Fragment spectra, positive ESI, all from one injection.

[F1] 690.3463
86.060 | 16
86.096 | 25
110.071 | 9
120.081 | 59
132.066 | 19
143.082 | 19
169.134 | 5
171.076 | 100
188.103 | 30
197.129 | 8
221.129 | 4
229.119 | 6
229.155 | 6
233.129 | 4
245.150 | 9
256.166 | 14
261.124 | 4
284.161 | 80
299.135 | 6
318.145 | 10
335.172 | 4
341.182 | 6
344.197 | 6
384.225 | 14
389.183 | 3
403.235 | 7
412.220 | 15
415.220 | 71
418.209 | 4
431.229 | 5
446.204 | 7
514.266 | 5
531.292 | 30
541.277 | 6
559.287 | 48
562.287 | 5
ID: Likely formula C32H47N7O10 ([M+H]+, ion C32H48N7O10+). Confidence 1.00. Elutes at 4.2 min.
Peaks: 86.060: C4H8NO+; 86.096: C5H12N+; 110.071: C5H8N3+; 120.081: C8H10N+; 132.066: C5H10NO3+; 143.082: C6H11N2O2+; 169.134: C9H17N2O+; 171.076: C7H11N2O3+; 188.103: C7H14N3O3+; 197.129: C10H17N2O2+; 229.119: C10H17N2O4+; 229.155: C11H21N2O3+; 256.166: C12H22N3O3+; 299.135: C12H19N4O5+; 341.182: C15H25N4O5+; 344.197: C19H26N3O3+; 384.225: C17H30N5O5+; 403.235: C21H31N4O4+; 412.220: C18H30N5O6+; 415.220: C18H31N4O7+; 418.209: C20H28N5O5+; 559.287: C27H39N6O7+; 562.287: C27H40N5O8+

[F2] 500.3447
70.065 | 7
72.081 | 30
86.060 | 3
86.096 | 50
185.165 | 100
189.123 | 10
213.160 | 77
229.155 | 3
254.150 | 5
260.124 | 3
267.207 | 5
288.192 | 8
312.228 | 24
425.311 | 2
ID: Likely formula C24H45N5O6 ([M+H]+, ion C24H46N5O6+). Confidence 0.98. Elutes at 4.2 min.
Possible structures for C24H45N5O6 [M+H]+ (probability): CC(C)CC(N)C(=O)NC(C(=O)NC(C(=O)NC(CC(C)C)C(=O)NCC(=O)O)C(C)C)C(C)C (in silico) (6%); CCC(C)C(NC(=O)C(N)C(C)C)C(=O)NC(C(=O)NC(C(=O)NCC(=O)O)C(C)CC)C(C)C (4%); other (90%)
Peaks: 70.065: C4H8N+; 72.081: C4H10N+; 86.096: C5H12N+; 185.165: C10H21N2O+; 189.123: C8H17N2O3+; 213.160: C11H21N2O2+; 254.150: C12H20N3O3+; 267.207: C15H27N2O2+; 288.192: C13H26N3O4+; 312.228: C16H30N3O3+

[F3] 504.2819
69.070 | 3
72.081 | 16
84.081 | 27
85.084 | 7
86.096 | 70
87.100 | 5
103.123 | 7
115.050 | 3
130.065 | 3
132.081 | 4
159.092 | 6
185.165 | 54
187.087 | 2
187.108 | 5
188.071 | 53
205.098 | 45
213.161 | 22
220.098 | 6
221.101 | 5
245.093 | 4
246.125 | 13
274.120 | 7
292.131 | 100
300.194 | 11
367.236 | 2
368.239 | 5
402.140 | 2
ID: Likely formula C25H37N5O6 ([M+H]+, ion C25H38N5O6+). Likely class: Polypeptides. Confidence 1.00. Elutes at 4.3 min.
Possible structures for C25H37N5O6 [M+H]+ (probability): CCC(C)C(N)C(=O)NC(C(=O)NC(CO)C(=O)NC(Cc1c[nH]c2ccccc12)C(=O)O)C(C)C (in silico) (10%); other (90%)
Peaks: 72.081: C4H10N+; 84.081: C5H10N+; 86.096: C5H12N+; 103.123: C5H15N2+; 159.092: C10H11N2+; 185.165: C10H21N2O+; 187.108: C8H15N2O3+; 188.071: C11H10NO2+; 205.098: C11H13N2O2+; 213.161: C11H21N2O2+; 220.098: C12H14NO3+; 221.101: C9H17O6+; 245.093: C13H13N2O3+; 246.125: C15H18O3+•; 292.131: C16H20O5+•

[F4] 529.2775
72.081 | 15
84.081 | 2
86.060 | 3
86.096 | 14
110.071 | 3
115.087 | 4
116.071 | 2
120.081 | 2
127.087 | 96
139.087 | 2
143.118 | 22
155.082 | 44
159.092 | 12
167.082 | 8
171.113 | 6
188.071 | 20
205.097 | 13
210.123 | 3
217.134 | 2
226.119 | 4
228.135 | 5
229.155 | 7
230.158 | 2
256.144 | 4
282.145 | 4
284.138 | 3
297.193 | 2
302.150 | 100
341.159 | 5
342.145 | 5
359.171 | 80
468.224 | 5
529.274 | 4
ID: Likely formula C26H36N6O6 ([M+H]+, ion C26H37N6O6+). Likely class: Polypeptides. Confidence 1.00. Elutes at 4.2 min.
Possible structures for C26H36N6O6 [M+H]+ (probability): CC(N)C(=O)NC(C(=O)NCC(=O)N1CCCC1C(=O)NC(Cc1c[nH]c2ccccc12)C(=O)O)C(C)C (in silico) (11%); other (89%)
Peaks: 72.081: C4H10N+; 86.096: C5H12N+; 115.087: C5H11N2O+; 127.087: C6H11N2O+; 143.118: C7H15N2O+; 155.082: C7H11N2O2+; 159.092: C10H11N2+; 167.082: C8H11N2O2+; 171.113: C8H15N2O2+; 188.071: C11H10NO2+; 205.097: C11H13N2O2+; 226.119: C10H16N3O3+; 228.135: C10H18N3O3+; 229.155: C11H21N2O3+; 302.150: C16H20N3O3+; 342.145: C18H20N3O4+; 359.171: C18H23N4O4+; 468.224: C24H30N5O5+; 529.274: C26H37N6O6+ precursor

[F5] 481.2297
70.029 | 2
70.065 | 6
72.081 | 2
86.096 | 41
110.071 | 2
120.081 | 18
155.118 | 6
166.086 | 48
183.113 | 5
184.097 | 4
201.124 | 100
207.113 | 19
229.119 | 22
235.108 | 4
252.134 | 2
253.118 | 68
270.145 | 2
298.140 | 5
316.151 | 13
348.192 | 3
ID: Likely formula C22H32N4O8 ([M+H]+, ion C22H33N4O8+). Likely class: Polypeptides. Confidence 0.98. Elutes at 4.3 min.
Possible structures for C22H32N4O8 [M+H]+ (probability): CC(C)CC(NC(=O)C(N)CC(=O)O)C(=O)NC(CO)C(=O)NC(Cc1ccccc1)C(=O)O (in silico) (8%); CCC(C)C(NC(=O)C(N)CC(=O)O)C(=O)NC(CO)C(=O)NC(Cc1ccccc1)C(=O)O (in silico) (6%); other (86%)
Peaks: 70.065: C4H8N+; 86.096: C5H12N+; 120.081: C8H10N+; 155.118: C8H15N2O+; 166.086: C9H12NO2+; 183.113: C9H15N2O2+; 201.124: C9H17N2O3+; 207.113: C11H15N2O2+; 229.119: C10H17N2O4+; 253.118: C12H17N2O4+; 298.140: C13H20N3O5+; 316.151: C13H22N3O6+

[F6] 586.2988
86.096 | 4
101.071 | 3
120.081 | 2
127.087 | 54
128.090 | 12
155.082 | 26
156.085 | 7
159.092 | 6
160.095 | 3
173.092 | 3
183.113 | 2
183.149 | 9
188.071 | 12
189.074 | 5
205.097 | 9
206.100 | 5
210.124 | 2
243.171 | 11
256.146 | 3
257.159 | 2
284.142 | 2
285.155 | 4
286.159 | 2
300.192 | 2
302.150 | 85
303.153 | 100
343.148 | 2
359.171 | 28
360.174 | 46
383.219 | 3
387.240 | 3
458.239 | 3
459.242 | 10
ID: Likely formula C28H39N7O7 ([M+H]+, ion C28H40N7O7+). Likely class: Polypeptides. Confidence 0.98. Elutes at 4.3 min.
Peaks: 86.096: C5H12N+; 127.087: C6H11N2O+; 155.082: C7H11N2O2+; 159.092: C10H11N2+; 183.149: C10H19N2O+; 188.071: C11H10NO2+; 205.097: C11H13N2O2+; 243.171: C12H23N2O3+; 302.150: C16H20N3O3+; 303.153: C11H21N5O5+•; 359.171: C18H23N4O4+

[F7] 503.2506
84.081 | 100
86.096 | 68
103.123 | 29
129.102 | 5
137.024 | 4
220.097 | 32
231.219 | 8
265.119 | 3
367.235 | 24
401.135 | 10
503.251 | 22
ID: Likely formula C25H34N4O7 ([M+H]+, ion C25H35N4O7+). Likely class: Benzene and substituted derivatives. Confidence 1.00. Elutes at 4.3 min.
Possible structures for C25H34N4O7 [M+H]+ (probability): NCCCCCNC(=O)C(CCCCNC(=O)c1cccc(O)c1O)NC(=O)c1cccc(O)c1O (in silico) (12%); CNCCCCNC(=O)C(CCCCNC(=O)c1cccc(O)c1O)NC(=O)c1cccc(O)c1O (in silico) (8%); other (80%)
Peaks: 84.081: C5H10N+; 86.096: C5H12N+; 103.123: C5H15N2+; 129.102: C6H13N2O+; 137.024: C7H5O3+; 220.097: C12H14NO3+; 231.219: C11H27N4O+; 367.235: C18H31N4O4+; 401.135: C20H21N2O7+; 503.251: C25H35N4O7+ precursor

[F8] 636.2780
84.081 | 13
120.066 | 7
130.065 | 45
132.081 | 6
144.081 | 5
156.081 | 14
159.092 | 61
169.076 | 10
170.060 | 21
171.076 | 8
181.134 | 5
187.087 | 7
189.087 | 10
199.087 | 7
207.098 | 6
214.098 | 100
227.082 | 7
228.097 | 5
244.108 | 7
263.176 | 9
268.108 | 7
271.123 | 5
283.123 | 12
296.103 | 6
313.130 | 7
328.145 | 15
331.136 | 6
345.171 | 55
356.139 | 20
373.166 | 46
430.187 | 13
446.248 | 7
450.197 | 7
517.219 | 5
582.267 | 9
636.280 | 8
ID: Likely formula C31H37N7O8 ([M+H]+, ion C31H38N7O8+). Likely class: Polypeptides. Confidence 1.00. Elutes at 4.3 min.
Possible structures for C31H37N7O8 [M+H]+ (probability): CC(O)C(NC(=O)C(CO)NC(=O)CNC(=O)C(Cc1c[nH]c2ccccc12)NC(=O)C(N)Cc1c[nH]c2ccccc12)C(=O)O (in silico) (19%); other (81%)
Peaks: 84.081: C5H10N+; 120.066: C4H10NO3+; 130.065: C9H8N+; 132.081: C9H10N+; 144.081: C10H10N+; 156.081: C11H10N+; 159.092: C10H11N2+; 169.076: C11H9N2+; 170.060: C11H8NO+; 171.076: C7H11N2O3+; 181.134: C10H17N2O+; 187.087: C11H11N2O+; 189.087: C7H13N2O4+; 199.087: C12H11N2O+; 207.098: C7H15N2O5+; 214.098: C12H12N3O+; 227.082: C13H11N2O2+; 228.097: C9H14N3O4+; 244.108: C13H14N3O2+; 263.176: C15H23N2O2+; 268.108: C15H14N3O2+; 271.123: C19H15N2+; 283.123: C20H15N2+; 296.103: C16H14N3O3+; 313.130: C16H17N4O3+; 328.145: C21H18N3O+; 331.136: C11H19N6O6+; 356.139: C22H18N3O2+; 450.197: C20H28N5O7+; 517.219: C27H29N6O5+; 582.267: C28H36N7O7+; 636.280: C31H38N7O8+ precursor

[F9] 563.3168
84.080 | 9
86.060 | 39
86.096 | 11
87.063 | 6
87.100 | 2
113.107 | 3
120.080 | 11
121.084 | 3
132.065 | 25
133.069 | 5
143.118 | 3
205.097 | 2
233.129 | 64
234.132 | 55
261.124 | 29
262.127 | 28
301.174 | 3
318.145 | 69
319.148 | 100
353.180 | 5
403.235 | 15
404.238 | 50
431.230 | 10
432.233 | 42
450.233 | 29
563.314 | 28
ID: Likely formula C25H44N6O7 ([M+Na]+, ion C25H44N6NaO7+). Likely class: Polypeptides. This ion alone may not settle the call. Confidence 0.92. Elutes at 4.3 min.
Peaks: 84.080: C5H10N+; 86.060: C4H8NO+; 86.096: C5H12N+; 120.080: C8H10N+; 132.065: C5H10NO3+; 233.129: C13H17N2O2+; 234.132: C9H17N5NaO+; 261.124: C14H17N2O3+; 318.145: C16H20N3O4+; 353.180: C14H26N4NaO5+; 563.314: C25H44N6NaO7+ precursor

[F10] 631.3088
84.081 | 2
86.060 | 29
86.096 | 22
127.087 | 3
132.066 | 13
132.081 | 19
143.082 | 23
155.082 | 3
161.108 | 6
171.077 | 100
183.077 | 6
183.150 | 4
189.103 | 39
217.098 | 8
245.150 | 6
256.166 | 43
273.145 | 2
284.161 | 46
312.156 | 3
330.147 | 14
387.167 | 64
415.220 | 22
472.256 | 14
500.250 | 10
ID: Likely formula C30H42N6O9 ([M+H]+, ion C30H43N6O9+). Likely class: Carboxylic acids and derivatives. Confidence 0.96. Elutes at 4.3 min.
Peaks: 86.060: C4H8NO+; 86.096: C5H12N+; 132.066: C5H10NO3+; 132.081: C9H10N+; 143.082: C6H11N2O2+; 161.108: C10H13N2+; 171.077: C7H11N2O3+; 183.077: C8H11N2O3+; 183.150: C10H19N2O+; 189.103: C11H13N2O+; 217.098: C12H13N2O2+; 256.166: C12H22N3O3+; 284.161: C13H22N3O4+; 387.167: C19H23N4O5+; 500.250: C25H34N5O6+

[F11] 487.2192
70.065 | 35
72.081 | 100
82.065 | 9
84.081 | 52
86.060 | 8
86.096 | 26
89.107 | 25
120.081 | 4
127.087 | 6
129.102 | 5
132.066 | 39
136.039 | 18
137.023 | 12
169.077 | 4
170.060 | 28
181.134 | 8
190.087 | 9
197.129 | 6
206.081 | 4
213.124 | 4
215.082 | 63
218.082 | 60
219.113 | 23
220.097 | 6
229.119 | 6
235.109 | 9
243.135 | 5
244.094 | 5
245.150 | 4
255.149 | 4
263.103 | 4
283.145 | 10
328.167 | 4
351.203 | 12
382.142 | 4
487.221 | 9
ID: Likely formula C24H30N4O7 ([M+H]+, ion C24H31N4O7+). Likely class: Benzene and substituted derivatives. Confidence 0.91. Elutes at 4.3 min.
Peaks: 70.065: C4H8N+; 72.081: C4H10N+; 82.065: C5H8N+; 84.081: C5H10N+; 86.060: C4H8NO+; 86.096: C5H12N+; 89.107: C4H13N2+; 127.087: C6H11N2O+; 129.102: C6H13N2O+; 132.066: C5H10NO3+; 136.039: C7H6NO2+; 137.023: C7H5O3+; 170.060: C11H8NO+; 181.134: C10H17N2O+; 190.087: C11H12NO2+; 197.129: C10H17N2O2+; 215.082: C12H11N2O2+; 218.082: C12H12NO3+; 219.113: C12H15N2O2+; 220.097: C12H14NO3+; 229.119: C10H17N2O4+; 235.109: C12H15N2O3+; 263.103: C13H15N2O4+; 283.145: C17H19N2O2+; 351.203: C17H27N4O4+; 487.221: C24H31N4O7+ precursor

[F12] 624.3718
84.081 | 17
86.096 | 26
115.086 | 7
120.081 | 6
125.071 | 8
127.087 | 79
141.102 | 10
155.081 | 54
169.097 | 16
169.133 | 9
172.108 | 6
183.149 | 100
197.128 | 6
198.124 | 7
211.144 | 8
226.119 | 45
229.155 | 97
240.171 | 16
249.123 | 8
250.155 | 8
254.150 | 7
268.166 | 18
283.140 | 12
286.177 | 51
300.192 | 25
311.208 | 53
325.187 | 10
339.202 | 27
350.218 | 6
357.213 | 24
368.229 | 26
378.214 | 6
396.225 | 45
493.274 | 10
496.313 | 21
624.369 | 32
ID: Likely formula C29H49N7O8 ([M+H]+, ion C29H50N7O8+). Likely class: Polypeptides. Confidence 0.98. Elutes at 4.3 min.
Peaks: 84.081: C5H10N+; 86.096: C5H12N+; 115.086: C5H11N2O+; 120.081: C8H10N+; 125.071: C6H9N2O+; 127.087: C6H11N2O+; 141.102: C7H13N2O+; 155.081: C7H11N2O2+; 169.097: C8H13N2O2+; 169.133: C9H17N2O+; 172.108: C7H14N3O2+; 183.149: C10H19N2O+; 197.128: C10H17N2O2+; 198.124: C9H16N3O2+; 211.144: C11H19N2O2+; 226.119: C10H16N3O3+; 229.155: C11H21N2O3+; 240.171: C12H22N3O2+; 249.123: C13H17N2O3+; 250.155: C13H20N3O2+; 254.150: C12H20N3O3+; 268.166: C13H22N3O3+; 283.140: C12H19N4O4+; 300.192: C14H26N3O4+; 311.208: C15H27N4O3+; 357.213: C16H29N4O5+; 378.214: C18H28N5O4+; 396.225: C18H30N5O5+; 496.313: C24H42N5O6+; 624.369: C29H50N7O8+ precursor

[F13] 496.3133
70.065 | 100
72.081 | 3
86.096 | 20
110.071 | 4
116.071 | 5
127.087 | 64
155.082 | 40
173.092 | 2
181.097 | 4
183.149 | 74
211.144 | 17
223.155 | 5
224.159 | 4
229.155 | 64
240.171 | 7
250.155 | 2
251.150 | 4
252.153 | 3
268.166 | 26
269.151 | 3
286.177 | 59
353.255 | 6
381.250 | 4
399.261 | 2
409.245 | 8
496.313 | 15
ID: Likely formula C24H41N5O6 ([M+H]+, ion C24H42N5O6+). Likely class: Polypeptides. Confidence 0.99. Elutes at 4.3 min.
Peaks: 70.065: C4H8N+; 86.096: C5H12N+; 110.071: C5H8N3+; 116.071: C5H10NO2+; 127.087: C6H11N2O+; 155.082: C7H11N2O2+; 181.097: C9H13N2O2+; 183.149: C10H19N2O+; 211.144: C11H19N2O2+; 223.155: C11H19N4O+; 229.155: C11H21N2O3+; 240.171: C12H22N3O2+; 268.166: C13H22N3O3+; 286.177: C13H24N3O4+; 353.255: C18H33N4O3+; 381.250: C19H33N4O4+; 409.245: C20H33N4O5+; 496.313: C24H42N5O6+ precursor

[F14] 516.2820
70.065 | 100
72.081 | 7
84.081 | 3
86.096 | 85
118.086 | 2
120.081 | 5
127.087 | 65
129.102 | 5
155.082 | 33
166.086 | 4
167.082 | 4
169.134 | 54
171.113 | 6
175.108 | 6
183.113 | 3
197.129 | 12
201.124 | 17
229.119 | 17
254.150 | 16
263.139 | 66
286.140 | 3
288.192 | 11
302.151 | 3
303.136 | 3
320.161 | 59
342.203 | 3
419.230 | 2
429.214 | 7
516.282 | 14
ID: Likely formula C26H37N5O6 ([M+H]+, ion C26H38N5O6+). Confidence 1.00. Elutes at 4.2 min.
Possible structures for C26H37N5O6 [M+H]+ (probability): CC(C)C(NC(=O)C1CCCN1)C(=O)NCC(=O)N1CCCC1C(=O)NC(Cc1ccccc1)C(=O)O (in silico) (17%); other (83%)
Peaks: 70.065: C4H8N+; 72.081: C4H10N+; 86.096: C5H12N+; 120.081: C8H10N+; 127.087: C6H11N2O+; 129.102: C6H13N2O+; 155.082: C7H11N2O2+; 166.086: C9H12NO2+; 167.082: C8H11N2O2+; 169.134: C9H17N2O+; 171.113: C8H15N2O2+; 175.108: C7H15N2O3+; 197.129: C10H17N2O2+; 201.124: C9H17N2O3+; 229.119: C10H17N2O4+; 254.150: C12H20N3O3+; 263.139: C14H19N2O3+; 288.192: C13H26N3O4+; 320.161: C16H22N3O4+; 429.214: C22H29N4O5+; 516.282: C26H38N5O6+ precursor

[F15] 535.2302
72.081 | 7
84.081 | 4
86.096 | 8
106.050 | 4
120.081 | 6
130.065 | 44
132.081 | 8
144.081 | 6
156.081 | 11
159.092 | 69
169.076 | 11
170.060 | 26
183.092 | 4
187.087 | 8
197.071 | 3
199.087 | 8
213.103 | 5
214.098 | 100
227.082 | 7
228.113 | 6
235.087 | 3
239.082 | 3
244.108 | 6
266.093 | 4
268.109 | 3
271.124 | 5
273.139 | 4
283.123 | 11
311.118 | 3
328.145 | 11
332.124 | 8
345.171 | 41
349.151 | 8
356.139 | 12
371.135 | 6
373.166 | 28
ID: Likely formula C27H30N6O6 ([M+H]+, ion C27H31N6O6+). Likely class: Polypeptides. Confidence 1.00. Elutes at 4.3 min.
Possible structures for C27H30N6O6 [M+H]+ (probability): NC(Cc1c[nH]c2ccccc12)C(=O)NC(Cc1c[nH]c2ccccc12)C(=O)NCC(=O)NC(CO)C(=O)O (in silico) (19%); other (81%)
Peaks: 72.081: C4H10N+; 84.081: C5H10N+; 86.096: C5H12N+; 120.081: C8H10N+; 130.065: C9H8N+; 132.081: C9H10N+; 144.081: C10H10N+; 156.081: C11H10N+; 159.092: C10H11N2+; 169.076: C11H9N2+; 170.060: C11H8NO+; 183.092: C12H11N2+; 187.087: C11H11N2O+; 199.087: C12H11N2O+; 213.103: C13H13N2O+; 214.098: C12H12N3O+; 227.082: C13H11N2O2+; 228.113: C13H14N3O+; 244.108: C13H14N3O2+; 271.124: C19H15N2+; 283.123: C20H15N2+; 328.145: C21H18N3O+; 332.124: C16H18N3O5+; 349.151: C16H21N4O5+; 356.139: C22H18N3O2+; 371.135: C18H19N4O5+

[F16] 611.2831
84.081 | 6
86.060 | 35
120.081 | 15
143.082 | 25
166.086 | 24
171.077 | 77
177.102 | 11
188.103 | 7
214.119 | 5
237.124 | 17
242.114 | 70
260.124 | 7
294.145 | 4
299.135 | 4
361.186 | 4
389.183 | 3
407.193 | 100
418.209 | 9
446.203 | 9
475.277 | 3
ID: Likely formula C30H38N6O8 ([M+H]+, ion C30H39N6O8+). Likely class: Carboxylic acids and derivatives. Confidence 0.99. Elutes at 4.2 min.
Peaks: 84.081: C5H10N+; 86.060: C4H8NO+; 120.081: C8H10N+; 143.082: C6H11N2O2+; 166.086: C9H12NO2+; 171.077: C7H11N2O3+; 177.102: C10H13N2O+; 188.103: C7H14N3O3+; 214.119: C9H16N3O3+; 237.124: C12H17N2O3+; 242.114: C10H16N3O4+; 260.124: C10H18N3O5+; 294.145: C14H20N3O4+; 407.193: C19H27N4O6+; 418.209: C20H28N5O5+; 446.203: C21H28N5O6+

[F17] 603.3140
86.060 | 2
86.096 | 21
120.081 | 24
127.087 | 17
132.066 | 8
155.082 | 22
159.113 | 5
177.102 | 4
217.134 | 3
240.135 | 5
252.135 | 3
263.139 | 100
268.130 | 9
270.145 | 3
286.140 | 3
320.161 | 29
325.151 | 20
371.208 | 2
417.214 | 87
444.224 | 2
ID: Likely formula C29H42N6O8 ([M+H]+, ion C29H43N6O8+). Confidence 0.97. Elutes at 4.3 min.
Peaks: 86.096: C5H12N+; 120.081: C8H10N+; 127.087: C6H11N2O+; 132.066: C5H10NO3+; 155.082: C7H11N2O2+; 159.113: C7H15N2O2+; 177.102: C10H13N2O+; 240.135: C11H18N3O3+; 263.139: C14H19N2O3+; 268.130: C12H18N3O4+; 320.161: C16H22N3O4+; 325.151: C14H21N4O5+; 417.214: C21H29N4O5+

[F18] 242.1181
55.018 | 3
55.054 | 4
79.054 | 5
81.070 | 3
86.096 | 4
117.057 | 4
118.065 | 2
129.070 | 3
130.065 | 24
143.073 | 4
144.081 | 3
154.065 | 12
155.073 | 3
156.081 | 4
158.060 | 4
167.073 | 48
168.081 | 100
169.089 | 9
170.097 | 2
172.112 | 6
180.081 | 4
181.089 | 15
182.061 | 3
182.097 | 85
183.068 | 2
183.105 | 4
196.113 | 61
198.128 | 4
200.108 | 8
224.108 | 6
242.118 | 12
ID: Composition C15H16NO2+; not identified further. Confidence 0.99. Elutes at 4.2 min.
Peaks: 79.054: C6H7+; 130.065: C9H8N+; 154.065: C11H8N+; 156.081: C11H10N+; 167.073: C12H9N+•; 168.081: C12H10N+; 172.112: C12H14N+; 180.081: C13H10N+; 181.089: C13H11N+•; 182.097: C13H12N+; 196.113: C14H14N+; 198.128: C14H16N+; 200.108: C13H14NO+; 224.108: C15H14NO+; 242.118: C15H16NO2+ precursor

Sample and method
Sample origin: Burkholderia
Acquired on: Orbitrap ID-X
Sample: medium: 2S4G; extract: butanol; method: Orbitrap ID-X LC-MS/MS
Dataset: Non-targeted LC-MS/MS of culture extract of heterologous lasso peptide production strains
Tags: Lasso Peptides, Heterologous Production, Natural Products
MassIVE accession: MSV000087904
